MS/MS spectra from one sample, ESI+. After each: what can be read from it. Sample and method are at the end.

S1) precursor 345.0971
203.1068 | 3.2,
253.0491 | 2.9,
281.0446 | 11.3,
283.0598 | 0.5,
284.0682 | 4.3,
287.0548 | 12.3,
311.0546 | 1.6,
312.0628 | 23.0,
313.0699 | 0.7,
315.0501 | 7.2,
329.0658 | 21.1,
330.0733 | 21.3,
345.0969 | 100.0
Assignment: [M+H]+, C18H16O7, c1(OC)c(O)cc2oc(-c3ccc(OC)cc3)c(OC)c(=O)c2c1O, santin [level 2]. (Flavonoids). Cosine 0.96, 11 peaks. Retention 8.7 min.
Peak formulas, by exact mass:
  253.0491 C15H9O4+ loss of C3H8O3
  281.0446 C16H9O5+ loss of C2H8O2
  283.0598 C16H11O5+ loss of C2H6O2
  284.0682 C16H12O5+•
  287.0548 C15H11O6+ loss of C3H6O
  311.0546 C17H11O6+ loss of CH6O
  312.0628 C17H12O6+•
  313.0699 C17H13O6+ loss of CH4O
  315.0501 C16H11O7+ loss of C2H6
  329.0658 C17H13O7+ loss of CH4
  330.0733 C17H14O7+•
  345.0969 C18H17O7+ (precursor)

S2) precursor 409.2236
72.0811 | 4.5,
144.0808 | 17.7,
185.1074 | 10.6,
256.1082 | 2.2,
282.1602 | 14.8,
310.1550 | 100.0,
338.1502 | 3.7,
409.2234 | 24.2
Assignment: [M+H]+ of C23H28N4O3: CC(C)C(C(=O)N1CCCC1)N1C(=O)N2CCc3c([nH]c4ccccc34)C2(C)C1=O, or an isomer much like it. Likely class: Carboxylic acids and derivatives. Retention 8.7 min.
Candidates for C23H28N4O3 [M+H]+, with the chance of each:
  CC(C)C(C(=O)N1CCCC1)N1C(=O)N2CCc3c([nH]c4ccccc34)C2(C)C1=O 0.96
  other 0.04
Peak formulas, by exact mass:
  72.0811 C4H10N+
  144.0808 C10H10N+
  185.1074 C12H13N2+
  282.1602 C17H20N3O+ loss of C6H9NO2
  310.1550 C18H20N3O2+ loss of C5H9NO
  409.2234 C23H29N4O3+ (precursor)

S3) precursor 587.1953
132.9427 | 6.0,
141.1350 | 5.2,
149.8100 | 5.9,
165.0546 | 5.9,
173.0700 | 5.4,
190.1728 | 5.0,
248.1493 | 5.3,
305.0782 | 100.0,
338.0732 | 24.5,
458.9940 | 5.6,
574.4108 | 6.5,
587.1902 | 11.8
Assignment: No confident match or formula. Retention 8.7 min.

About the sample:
Acquired on: Q Exactive
Preparation in this study: Natural product library mixture, with and without UV exposure, analysed by LC-MS on a Q Exactive.
Treatment: no UV (control)
Material: natural products mixture
Title: NIH Natural products mixture exposed to UV light
